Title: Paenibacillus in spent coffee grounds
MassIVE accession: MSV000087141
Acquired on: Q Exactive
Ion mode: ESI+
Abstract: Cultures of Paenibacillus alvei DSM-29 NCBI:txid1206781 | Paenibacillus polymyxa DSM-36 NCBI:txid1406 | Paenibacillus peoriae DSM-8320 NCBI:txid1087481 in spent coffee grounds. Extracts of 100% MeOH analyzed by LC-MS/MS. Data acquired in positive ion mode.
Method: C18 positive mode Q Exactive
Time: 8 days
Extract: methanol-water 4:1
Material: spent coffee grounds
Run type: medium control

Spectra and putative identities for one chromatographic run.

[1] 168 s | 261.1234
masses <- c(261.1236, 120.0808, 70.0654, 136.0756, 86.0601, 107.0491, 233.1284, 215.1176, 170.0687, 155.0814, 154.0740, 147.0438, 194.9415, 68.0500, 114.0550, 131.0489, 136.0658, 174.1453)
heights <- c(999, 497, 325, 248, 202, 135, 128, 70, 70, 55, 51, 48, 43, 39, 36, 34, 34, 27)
assignment <- c("precursor", "C8H10N+ loss of C6H7NO3", "C4H8N+ loss of C10H9NO3", "C8H10NO+ loss of C6H7NO2", "C4H8NO+ loss of C10H9NO2", "C7H7O+ loss of C7H10N2O2", "C13H17N2O2+ loss of CO", "C13H15N2O+ loss of CH2O2", "C7H10N2O3+•", "C7H11N2O2+ loss of C7H6O", "C7H10N2O2+•", "C9H7O2+ loss of C5H10N2O", NA, "C4H6N+ loss of C10H11NO3", "C5H8NO2+ loss of C9H9NO", "C9H7O+ loss of C5H10N2O2", NA, NA)
ID: C14H17N2O3+; most likely C14H16N2O3 as [M+H]+. No structure assigned. Class: Carboxylic acids and derivatives.
Candidates for C14H16N2O3 [M+H]+, with the chance of each: cyclo(Phe-4-Hyp), O=C1C(Cc2ccccc2)N=C(O)C2CC(O)CN12 (0.30) | cyclo(tyrosyl-prolyl), O=C1NC(Cc2ccc(O)cc2)C(=O)N2CCCC12 (0.27) | cyclo(-L-Phe-D-6-Hyp), O=C1C(Cc2ccccc2)N=C(O)C2(O)CCCN12 (0.09) | O=C1NC(Cc2ccccc2)C(=O)N2CCC(O)C12 (0.03) | not listed (0.31)

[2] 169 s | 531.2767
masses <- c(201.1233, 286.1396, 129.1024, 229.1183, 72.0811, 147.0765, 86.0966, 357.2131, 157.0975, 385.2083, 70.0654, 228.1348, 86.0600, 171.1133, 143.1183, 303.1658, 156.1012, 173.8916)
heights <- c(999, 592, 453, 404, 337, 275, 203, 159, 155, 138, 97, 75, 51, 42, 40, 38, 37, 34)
assignment <- c("C9H17N2O3+", "C12H20N3O5+", "C6H13N2O+", "C10H17N2O4+", "C4H10N+", "C5H11N2O3+", "C5H12N+", NA, "C7H13N2O2+", "C17H29N4O6+ loss of C5H10N2O3", "C4H8N+", "C10H18N3O3+", "C4H8NO+", "C8H15N2O2+", NA, NA, NA, NA)
ID: C22H39N6O9+; most likely C22H38N6O9 as [M+H]+. No structure assigned. Class: Polypeptides.

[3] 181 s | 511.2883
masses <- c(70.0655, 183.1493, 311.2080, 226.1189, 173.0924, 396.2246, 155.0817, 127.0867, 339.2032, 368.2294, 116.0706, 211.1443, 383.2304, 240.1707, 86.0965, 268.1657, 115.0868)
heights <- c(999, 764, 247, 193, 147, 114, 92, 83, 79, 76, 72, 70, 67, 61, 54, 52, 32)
assignment <- c("C4H8N+", "C10H19N2O+", "C15H27N4O3+", "C10H16N3O3+", "C7H13N2O3+", "C18H30N5O5+ loss of C5H9NO2", "C7H11N2O2+", "C6H11N2O+", "C16H27N4O4+ loss of C7H12N2O3", "C17H30N5O4+ loss of C6H9NO3", "C5H10NO2+", "C11H19N2O2+", NA, "C12H22N3O2+", "C5H12N+", "C13H22N3O3+", NA)
ID: C23H39N6O7+; most likely C23H38N6O7 as [M+H]+. No structure assigned. Class: Polypeptides.

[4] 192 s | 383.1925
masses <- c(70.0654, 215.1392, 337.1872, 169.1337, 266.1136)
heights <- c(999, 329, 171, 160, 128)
assignment <- c("C4H8N+", "C10H19N2O3+ loss of C7H8N2O3", "C16H25N4O4+ loss of CH2O2", "C9H17N2O+", "C12H16N3O4+ loss of C5H11NO2")
ID: C17H27N4O6+; most likely C17H26N4O6 as [M+H]+. No structure assigned. Class: Polypeptides.
Candidates for C17H26N4O6 [M+H]+, with the chance of each: CC(C)C(NC(=O)C1CCCN1C(=O)CNC(=O)C1CCC(=O)N1)C(=O)O (in silico) (0.20) | not listed (0.80)

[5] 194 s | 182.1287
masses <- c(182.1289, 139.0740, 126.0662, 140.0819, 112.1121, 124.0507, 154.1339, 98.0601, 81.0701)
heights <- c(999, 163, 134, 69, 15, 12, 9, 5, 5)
assignment <- c("precursor", "C6H9N3O+•", "C5H8N3O+ loss of C4H8", "C6H10N3O+ loss of C3H6", "C7H14N+ loss of C2H2N2O", "C5H6N3O+ loss of C4H10", "C8H16N3+ loss of CO", NA, NA)
ID: Composition C9H16N3O+; not identified further.

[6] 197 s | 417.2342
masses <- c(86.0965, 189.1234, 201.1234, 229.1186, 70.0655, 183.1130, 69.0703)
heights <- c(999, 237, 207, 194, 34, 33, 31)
assignment <- c("C5H12N+", "C8H17N2O3+", "C9H17N2O3+", "C10H17N2O4+ loss of C8H16N2O3", NA, NA, NA)
ID: C18H33N4O7+; most likely C18H32N4O7 as [M+H]+. No structure assigned. Class: Polypeptides.

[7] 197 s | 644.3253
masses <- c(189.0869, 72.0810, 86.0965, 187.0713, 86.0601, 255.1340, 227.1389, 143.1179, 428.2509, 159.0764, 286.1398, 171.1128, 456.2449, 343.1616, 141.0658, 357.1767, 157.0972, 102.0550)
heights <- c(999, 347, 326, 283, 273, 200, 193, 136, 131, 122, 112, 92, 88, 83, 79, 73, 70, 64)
assignment <- c("C7H13N2O4+", "C4H10N+", "C5H12N+", "C7H11N2O4+", "C4H8NO+", "C12H19N2O4+", "C11H19N2O3+", "C7H15N2O+", "C19H34N5O6+", "C6H11N2O3+", "C12H20N3O5+", "C8H15N2O2+", NA, "C14H23N4O6+", "C6H9N2O2+", NA, "C7H13N2O2+", "C4H8NO2+")
ID: C27H46N7O11+; most likely C27H45N7O11 as [M+H]+. No structure assigned.

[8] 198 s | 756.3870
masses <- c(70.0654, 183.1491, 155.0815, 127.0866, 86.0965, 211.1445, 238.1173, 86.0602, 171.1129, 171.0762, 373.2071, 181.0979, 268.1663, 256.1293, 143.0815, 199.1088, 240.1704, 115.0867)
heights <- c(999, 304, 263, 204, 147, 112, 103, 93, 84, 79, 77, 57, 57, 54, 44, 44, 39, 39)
assignment <- c("C4H8N+", "C10H19N2O+", "C7H11N2O2+", "C6H11N2O+", "C5H12N+", NA, "C9H14N6O2+•", "C4H8NO+", "C8H15N2O2+", "C7H11N2O3+", NA, NA, NA, "C11H18N3O4+", "C6H11N2O2+", "C6H16FN2O4+", NA, NA)
ID: Level 4: C41H50FN7O6 | [M+H]+.

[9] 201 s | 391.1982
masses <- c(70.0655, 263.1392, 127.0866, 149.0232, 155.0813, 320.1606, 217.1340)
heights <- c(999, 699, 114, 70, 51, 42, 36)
assignment <- c("C4H8N+", "C14H19N2O3+ loss of C5H8N2O2", "C6H11N2O+", "C8H5O3+", "C7H11N2O2+", "C16H22N3O4+ loss of C3H5NO", NA)
ID: C19H27N4O5+; most likely C19H26N4O5 as [M+H]+. No structure assigned. Class: Polypeptides.
Candidates for C19H26N4O5 [M+H]+, with the chance of each: CC(N)C(=O)NCC(=O)N1CCCC1C(=O)NC(Cc1ccccc1)C(=O)O (in silico) (0.20) | not listed (0.80)

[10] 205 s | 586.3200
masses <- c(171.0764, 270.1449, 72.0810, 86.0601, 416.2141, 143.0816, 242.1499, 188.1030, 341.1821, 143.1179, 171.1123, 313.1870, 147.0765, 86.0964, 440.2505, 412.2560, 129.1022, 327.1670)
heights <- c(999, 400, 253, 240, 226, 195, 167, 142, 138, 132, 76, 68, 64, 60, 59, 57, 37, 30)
assignment <- c("C7H11N2O3+", "C12H20N3O4+", "C4H10N+", "C4H8NO+", "C17H30N5O7+ loss of C8H14N2O2", "C6H11N2O2+", "C11H20N3O3+", "C7H14N3O3+", "C15H25N4O5+", "C7H15N2O+", "C8H15N2O2+", "C14H25N4O4+", "C5H11N2O3+", "C5H12N+", "C20H34N5O6+ loss of C5H10N2O3", "C19H34N5O5+ loss of C6H10N2O4", NA, NA)
ID: C25H44N7O9+; most likely C25H43N7O9 as [M+H]+. No structure assigned.

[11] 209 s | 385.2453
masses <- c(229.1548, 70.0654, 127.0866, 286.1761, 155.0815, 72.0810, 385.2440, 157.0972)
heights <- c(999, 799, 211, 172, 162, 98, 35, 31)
assignment <- c("C11H21N2O3+ loss of C7H12N2O2", "C4H8N+", "C6H11N2O+", "C13H24N3O4+ loss of C5H9NO", "C7H11N2O2+", "C4H10N+", "precursor", NA)
ID: C18H33N4O5+; most likely C18H32N4O5 as [M+H]+. No structure assigned. Class: Polypeptides.
Candidates for C18H32N4O5 [M+H]+, with the chance of each: CC(C)CC(NC(=O)C1CCCN1C(=O)CNC(=O)C(N)C(C)C)C(=O)O (in silico) (0.04) | CCC(C)C(NC(=O)C1CCCN1C(=O)CNC(=O)C(N)C(C)C)C(=O)O (in silico) (0.04) | CCC(C)C(NC(=O)C1CCCN1C(=O)C(NC(=O)CN)C(C)C)C(=O)O (in silico) (0.03) | not listed (0.89)

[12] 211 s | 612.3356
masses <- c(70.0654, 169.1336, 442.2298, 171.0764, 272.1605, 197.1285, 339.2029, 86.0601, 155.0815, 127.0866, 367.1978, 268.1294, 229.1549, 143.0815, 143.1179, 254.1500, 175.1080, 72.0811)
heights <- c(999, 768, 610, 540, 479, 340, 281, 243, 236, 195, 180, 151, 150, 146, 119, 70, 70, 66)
assignment <- c("C4H8N+", "C9H17N2O+", "C19H32N5O7+ loss of C8H14N2O2", "C7H11N2O3+", "C12H22N3O4+", "C10H17N2O2+", "C16H27N4O4+", "C4H8NO+", "C7H11N2O2+", "C6H11N2O+", "C17H27N4O5+", "C12H18N3O4+", "C11H21N2O3+", "C6H11N2O2+", "C7H15N2O+", "C12H20N3O3+", "C7H15N2O3+", "C4H10N+")
ID: C27H46N7O9+; most likely C27H45N7O9 as [M+H]+. No structure assigned. Class: Polypeptides.

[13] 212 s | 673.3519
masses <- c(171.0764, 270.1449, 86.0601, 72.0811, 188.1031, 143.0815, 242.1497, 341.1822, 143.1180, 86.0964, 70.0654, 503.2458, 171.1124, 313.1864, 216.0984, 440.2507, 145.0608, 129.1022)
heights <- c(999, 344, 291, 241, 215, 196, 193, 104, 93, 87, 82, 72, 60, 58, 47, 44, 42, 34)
assignment <- c("C7H11N2O3+", "C12H20N3O4+", "C4H8NO+", "C4H10N+", "C7H14N3O3+", "C6H11N2O2+", "C11H20N3O3+", NA, "C7H15N2O+", "C5H12N+", "C4H8N+", "C20H35N6O9+ loss of C8H14N2O2", "C8H15N2O2+", NA, NA, "C20H34N5O6+", "C5H9N2O3+", NA)
ID: C28H49N8O11+; most likely C28H48N8O11 as [M+H]+. No structure assigned.

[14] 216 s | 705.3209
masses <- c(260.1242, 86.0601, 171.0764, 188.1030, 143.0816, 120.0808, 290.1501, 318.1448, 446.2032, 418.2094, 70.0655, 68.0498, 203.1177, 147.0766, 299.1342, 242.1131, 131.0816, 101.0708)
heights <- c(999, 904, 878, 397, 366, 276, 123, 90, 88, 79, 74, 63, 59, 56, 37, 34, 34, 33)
assignment <- c("C10H18N3O5+", "C4H8NO+", "C7H11N2O3+", "C7H14N3O3+", "C6H11N2O2+", "C8H10N+", "C15H20N3O3+", "C16H20N3O4+", NA, "C20H28N5O5+", "C4H8N+", "C4H6N+", "C12H15N2O+", "C5H11N2O3+", NA, NA, NA, NA)
ID: C31H45N8O11+; most likely C31H44N8O11 as [M+H]+. No structure assigned.

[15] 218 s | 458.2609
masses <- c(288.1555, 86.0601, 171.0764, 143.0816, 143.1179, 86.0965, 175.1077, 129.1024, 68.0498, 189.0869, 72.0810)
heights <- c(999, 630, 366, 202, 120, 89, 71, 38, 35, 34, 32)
assignment <- c("C12H22N3O5+ loss of C8H14N2O2", "C4H8NO+", "C7H11N2O3+", "C6H11N2O2+", "C7H15N2O+", "C5H12N+", "C7H15N2O3+", NA, NA, NA, NA)
ID: C20H36N5O7+; most likely C20H35N5O7 as [M+H]+. No structure assigned. Class: Carboxylic acids and derivatives.

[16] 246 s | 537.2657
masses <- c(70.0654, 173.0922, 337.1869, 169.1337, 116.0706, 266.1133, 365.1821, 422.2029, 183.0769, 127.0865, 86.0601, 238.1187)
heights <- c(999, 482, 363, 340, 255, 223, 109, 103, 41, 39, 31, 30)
assignment <- c("C4H8N+", "C7H13N2O3+", NA, "C9H17N2O+", "C5H10NO2+", "C12H16N3O4+", "C17H25N4O5+ loss of C7H12N2O3", "C19H28N5O6+ loss of C5H9NO2", "C8H11N2O3+", NA, NA, NA)
ID: C24H37N6O8+; most likely C24H36N6O8 as [M+H]+. No structure assigned. Class: Polypeptides.
Candidates for C24H36N6O8 [M+H]+, with the chance of each: CC(C)C(NC(=O)C1CCCN1C(=O)CNC(=O)C1CCC(=O)N1)C(=O)NCC(=O)N1CCCC1C(=O)O (in silico) (0.15) | not listed (0.85)

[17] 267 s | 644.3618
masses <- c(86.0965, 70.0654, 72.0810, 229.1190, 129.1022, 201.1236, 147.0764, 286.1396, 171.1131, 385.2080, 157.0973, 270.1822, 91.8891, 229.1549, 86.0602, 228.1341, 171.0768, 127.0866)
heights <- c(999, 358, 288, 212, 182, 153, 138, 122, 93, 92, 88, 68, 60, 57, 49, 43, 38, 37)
assignment <- c("C5H12N+", "C4H8N+", "C4H10N+", NA, "C6H13N2O+", "C9H17N2O3+", "C5H11N2O3+", "C12H20N3O5+", "C8H15N2O2+", NA, "C7H13N2O2+", NA, NA, "C11H21N2O3+", "C4H8NO+", "C10H18N3O3+", NA, NA)
ID: C28H50N7O10+; most likely C28H49N7O10 as [M+H]+. No structure assigned.

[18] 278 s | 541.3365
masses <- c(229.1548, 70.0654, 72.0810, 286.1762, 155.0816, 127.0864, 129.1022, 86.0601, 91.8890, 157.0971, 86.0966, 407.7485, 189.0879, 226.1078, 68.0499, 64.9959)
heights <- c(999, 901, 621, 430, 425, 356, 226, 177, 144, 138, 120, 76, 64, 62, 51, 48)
assignment <- c("C11H21N2O3+", "C4H8N+", "C4H10N+", "C13H24N3O4+", "C7H11N2O2+", "C6H11N2O+", "C6H13N2O+", "C4H8NO+", NA, "C7H13N2O2+", "C5H12N+", NA, NA, NA, "C4H6N+", NA)
ID: C25H45N6O7+; most likely C25H44N6O7 as [M+H]+. No structure assigned. Class: Polypeptides.

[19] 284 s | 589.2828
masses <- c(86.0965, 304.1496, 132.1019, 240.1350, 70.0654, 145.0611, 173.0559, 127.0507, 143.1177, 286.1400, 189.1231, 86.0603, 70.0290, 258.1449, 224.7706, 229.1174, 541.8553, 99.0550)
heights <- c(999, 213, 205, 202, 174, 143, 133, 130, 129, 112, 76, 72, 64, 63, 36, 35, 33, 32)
assignment <- c("C5H12N+", "C12H22N3O6+", "C6H14NO2+", "C11H18N3O3+", "C4H8N+", "C5H9N2O3+", "C6H9N2O4+", "C5H7N2O2+", "C7H15N2O+", "C12H20N3O5+", "C8H17N2O3+", "C4H8NO+", "C3H4NO+", "C11H20N3O4+", NA, NA, NA, NA)
ID: C24H41N6O11+; most likely C24H40N6O11 as [M+H]+. No structure assigned.

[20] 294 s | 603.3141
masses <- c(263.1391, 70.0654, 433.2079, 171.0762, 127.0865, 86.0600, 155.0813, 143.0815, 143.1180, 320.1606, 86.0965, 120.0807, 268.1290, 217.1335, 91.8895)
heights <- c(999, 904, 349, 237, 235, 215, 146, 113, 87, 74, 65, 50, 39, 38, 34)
assignment <- c("C14H19N2O3+", "C4H8N+", "C21H29N4O6+ loss of C8H14N2O2", "C7H11N2O3+", "C6H11N2O+", "C4H8NO+", "C7H11N2O2+", "C6H11N2O2+", "C7H15N2O+", "C16H22N3O4+", "C5H12N+", "C8H10N+", NA, NA, NA)
ID: C29H43N6O8+; most likely C29H42N6O8 as [M+H]+. No structure assigned. Class: Carboxylic acids and derivatives.

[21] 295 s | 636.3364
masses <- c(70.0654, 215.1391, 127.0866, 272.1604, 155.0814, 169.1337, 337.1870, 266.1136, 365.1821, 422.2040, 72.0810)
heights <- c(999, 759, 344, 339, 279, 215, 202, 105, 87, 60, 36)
assignment <- c("C4H8N+", "C10H19N2O3+", "C6H11N2O+", "C12H22N3O4+", "C7H11N2O2+", "C9H17N2O+", "C16H25N4O4+", "C12H16N3O4+", "C17H25N4O5+", "C19H28N5O6+", NA)
ID: C29H46N7O9+; most likely C29H45N7O9 as [M+H]+. No structure assigned. Class: Polypeptides.
Candidates for C29H45N7O9 [M+H]+, with the chance of each: CC(C)C(NC(=O)C1CCCN1C(=O)CNC(=O)C(NC(=O)C1CCCN1C(=O)CNC(=O)C1CCC(=O)N1)C(C)C)C(=O)O (in silico) (0.15) | not listed (0.85)

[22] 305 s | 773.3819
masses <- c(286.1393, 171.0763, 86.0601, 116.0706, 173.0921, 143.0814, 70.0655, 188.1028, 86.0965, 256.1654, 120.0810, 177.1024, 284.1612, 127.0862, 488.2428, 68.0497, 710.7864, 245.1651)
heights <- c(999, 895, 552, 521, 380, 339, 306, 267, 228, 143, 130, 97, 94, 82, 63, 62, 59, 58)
assignment <- c("C12H20N3O5+", "C7H11N2O3+", "C4H8NO+", "C5H10NO2+", "C7H13N2O3+", "C6H11N2O2+", "C4H8N+", "C7H14N3O3+", "C5H12N+", "C12H22N3O3+", "C8H10N+", "C10H13N2O+", NA, "C6H11N2O+", "C30H34NO5+", "C4H6N+", NA, "C15H21N2O+")
ID: C36H53N8O11+; most likely C36H52N8O11 as [M+H]+. No structure assigned. Class: Carboxylic acids and derivatives.

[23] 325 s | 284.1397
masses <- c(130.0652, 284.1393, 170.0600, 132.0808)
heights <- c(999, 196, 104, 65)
assignment <- c("C9H8N+ indolylmethyl (quinolinium)", "precursor", "C11H8NO+ loss of C5H10N2O", "C9H10N+ (piece *Cc1c[nH]c2ccccc12)")
ID: Level 2: cyclo(L-Trp-L-Pro) | C16H17N3O2 | [M+H]+ | O=C1NC(Cc2c[nH]c3ccccc23)C(=O)N2CCCC12. Compound class: Organic acids and derivatives > Carboxylic acids and derivatives.

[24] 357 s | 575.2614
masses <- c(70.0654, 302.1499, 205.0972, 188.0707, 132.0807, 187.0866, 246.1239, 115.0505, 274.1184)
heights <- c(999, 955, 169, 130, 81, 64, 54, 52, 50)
assignment <- c("C4H8N+", "C16H20N3O3+", "C11H13N2O2+", "C11H10NO2+", "C9H10N+", "C11H11N2O+", "C13H16N3O2+", "C4H7N2O2+", "C14H16N3O3+")
ID: Composition C30H35N6O6+; not identified further. Class: Polypeptides.

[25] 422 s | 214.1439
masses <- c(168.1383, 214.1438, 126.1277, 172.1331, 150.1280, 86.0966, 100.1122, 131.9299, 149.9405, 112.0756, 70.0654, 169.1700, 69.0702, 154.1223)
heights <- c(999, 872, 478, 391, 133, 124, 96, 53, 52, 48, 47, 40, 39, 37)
assignment <- c("C10H18NO+ loss of CH2O2", "precursor", "C8H16N+ loss of C3H4O3", "C9H18NO2+ loss of C2H2O", "C10H16N+ loss of CH2O2 + H2O", "C5H12N+ loss of C6H8O3", "C6H14N+ loss of C5H6O3", NA, NA, "C6H10NO+ loss of C5H10O2", "C4H8N+ loss of C7H12O3", NA, NA, NA)
ID: C11H20NO3+; most likely C11H19NO3 as [M+H]+. No structure assigned. Class: Carboxylic acids and derivatives.
Candidates for C11H19NO3 [M+H]+, with the chance of each: 4-methyl-2-[[(Z)-4-oxopent-2-en-2-yl]amino]pentanoic acid, CC(=O)C=C(C)NC(CC(C)C)C(=O)O (0.30) | CCC(C)C(NC(C)=CC(C)=O)C(=O)O (in silico) (0.03) | not listed (0.67)

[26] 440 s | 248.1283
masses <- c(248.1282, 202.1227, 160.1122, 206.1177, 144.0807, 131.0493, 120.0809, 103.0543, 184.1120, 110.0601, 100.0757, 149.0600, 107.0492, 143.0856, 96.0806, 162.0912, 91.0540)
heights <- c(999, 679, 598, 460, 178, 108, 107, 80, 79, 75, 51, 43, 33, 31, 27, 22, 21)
assignment <- c("precursor", "C13H16NO+ loss of CH2O2", "C11H14N+ loss of C3H4O3", "C12H16NO2+ loss of C2H2O", "C10H10N+ loss of C4H8O3", "C9H7O+ loss of C5H11NO2", "C8H10N+ loss of C6H8O3", "C8H7+ loss of C6H11NO3", "C13H14N+ loss of CH2O2 + H2O", "C6H8NO+ loss of C8H10O2", "C5H10NO+ loss of C9H8O2", "C9H9O2+ loss of C5H9NO", "C7H7O+ loss of C7H11NO2", "C11H11+ loss of C3H7NO3", "C6H10N+ loss of C8H8O3", NA, NA)
ID: C14H18NO3+; most likely C14H17NO3 as [M+H]+. No structure assigned. Class: Carboxylic acids and derivatives.
Candidates for C14H17NO3 [M+H]+, with the chance of each: 2-(4-oxopent-2-en-2-ylamino)-3-phenylpropanoic acid, CC(=O)C=C(C)NC(Cc1ccccc1)C(=O)O (0.44) | not listed (0.56)

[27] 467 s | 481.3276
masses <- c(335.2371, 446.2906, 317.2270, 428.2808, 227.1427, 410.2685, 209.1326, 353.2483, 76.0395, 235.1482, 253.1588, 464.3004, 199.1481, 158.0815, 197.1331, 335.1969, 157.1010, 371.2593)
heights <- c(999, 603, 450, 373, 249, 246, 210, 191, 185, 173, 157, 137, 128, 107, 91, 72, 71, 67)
assignment <- c("C24H31O+ loss of C2H14N2O5", "C26H40NO5+ loss of H2O + NH3", "C24H29+ loss of C2H16N2O6", "C26H38NO4+ loss of 2 H2O + NH3", "C16H19O+", "C26H36NO3+ loss of H9NO3", "C16H17+", "C24H33O2+ loss of C2H12N2O4", "C2H6NO2+", "C18H19+", "C18H21O+", "C26H42NO6+ loss of NH3", "C15H19+", "C7H12NO3+", "C15H17+", "C18H27N2O4+ loss of C8H18O2", "C12H13+", "C24H35O3+ loss of C2H10N2O3")
ID: Composition C26H45N2O6+; not identified further. Class: Steroids and steroid derivatives.

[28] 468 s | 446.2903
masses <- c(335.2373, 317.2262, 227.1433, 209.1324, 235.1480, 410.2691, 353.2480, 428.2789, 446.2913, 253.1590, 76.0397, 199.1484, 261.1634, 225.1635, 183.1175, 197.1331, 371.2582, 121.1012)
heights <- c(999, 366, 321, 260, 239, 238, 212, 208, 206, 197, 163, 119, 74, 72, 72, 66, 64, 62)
assignment <- c("C24H31O+ loss of C2H9NO4", "C24H29+ loss of C2H11NO5", "C16H19O+", "C16H17+", "C18H19+", "C26H36NO3+ loss of 2 H2O", "C24H33O2+ loss of C2H7NO3", "C26H38NO4+ loss of H2O", "precursor", "C18H21O+ loss of C8H19NO4", "C2H6NO2+", "C15H19+", NA, "C17H21+", "C14H15+", "C15H17+", NA, "C9H13+")
ID: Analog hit: glycocholic acid | CC(CCC(O)=NCC(=O)O)C1CCC2C3C(O)CC4CC(O)CCC4(C)C3CC(O)C12C | [M+H-H2O]+ | delta -2.0157 | -H2. That gives C26H40NO5+. Treat the relationship as a lead only. Co-elutes with 27, which gives this ion as a fragment: possibly formed in the source.

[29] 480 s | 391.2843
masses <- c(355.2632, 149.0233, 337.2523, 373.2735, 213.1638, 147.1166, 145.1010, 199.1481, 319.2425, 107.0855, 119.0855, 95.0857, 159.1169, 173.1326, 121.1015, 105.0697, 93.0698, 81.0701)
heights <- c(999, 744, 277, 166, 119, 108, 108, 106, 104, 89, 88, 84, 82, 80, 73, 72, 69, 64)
assignment <- c("C24H35O2+ loss of 2 H2O", "C8H5O3+", "C24H33O+ loss of 3 H2O", "C24H37O3+ loss of H2O", "C16H21+ loss of C8H18O4", "C11H15+", "C11H13+", "C15H19+ loss of C9H20O4", "C24H31+ loss of H8O4", "C8H11+", "C9H11+", "C7H11+", "C12H15+", "C13H17+", "C9H13+", "C8H9+", "C7H9+", "C6H9+")
ID: Composition C24H39O4+; not identified further. Class: Steroids and steroid derivatives.
